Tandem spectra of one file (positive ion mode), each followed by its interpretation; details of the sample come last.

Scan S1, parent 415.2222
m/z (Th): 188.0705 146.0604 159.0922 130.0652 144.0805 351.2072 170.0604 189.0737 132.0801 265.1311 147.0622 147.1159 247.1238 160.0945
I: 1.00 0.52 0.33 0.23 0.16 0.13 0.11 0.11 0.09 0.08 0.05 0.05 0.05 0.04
annotation: [C11H10NO2+] [C9H8NO+] [C10H11N2+] [C9H8N+] [C10H10N+] [C22H27N2O2+ loss of CH2O2 + H2O] [C11H8NO+] - - - - - - -
C23H31N2O5+; most likely C23H30N2O5 as [M+H]+. No structure assigned. Class: Carboxylic acids and derivatives. RT = 5.7 min

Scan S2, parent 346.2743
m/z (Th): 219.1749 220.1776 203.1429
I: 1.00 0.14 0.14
annotation: [C15H23O+] - [C14H19O+]
The ion is C22H36NO2+. RT = 7.2 min

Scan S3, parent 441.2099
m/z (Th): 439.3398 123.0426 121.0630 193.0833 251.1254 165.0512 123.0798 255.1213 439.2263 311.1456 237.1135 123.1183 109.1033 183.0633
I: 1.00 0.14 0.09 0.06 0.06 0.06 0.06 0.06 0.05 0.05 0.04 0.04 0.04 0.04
No confident match or formula. RT = 9.1 min

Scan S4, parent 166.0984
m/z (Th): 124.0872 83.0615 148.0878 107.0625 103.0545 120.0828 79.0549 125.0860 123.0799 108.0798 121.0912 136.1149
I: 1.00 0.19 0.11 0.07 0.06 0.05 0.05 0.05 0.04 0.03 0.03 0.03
annotation: [C6H10N3+ loss of C2H2O] [C4H7N2+ loss of C4H5NO] [C8H10N3+ loss of H2O] - - - [C6H7+ loss of C2H5N3O] - - - - -
C8H12N3O+; most likely C8H11N3O as [M+H]+. No structure assigned. RT = 12.1 min

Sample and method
Source: Homo sapiens
Acquired on: maXis
Preparation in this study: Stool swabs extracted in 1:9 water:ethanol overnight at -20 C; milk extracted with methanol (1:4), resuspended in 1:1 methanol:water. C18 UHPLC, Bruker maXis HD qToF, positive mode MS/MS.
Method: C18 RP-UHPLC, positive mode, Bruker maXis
Clinical group: preterm infant
Material: milk feed
Data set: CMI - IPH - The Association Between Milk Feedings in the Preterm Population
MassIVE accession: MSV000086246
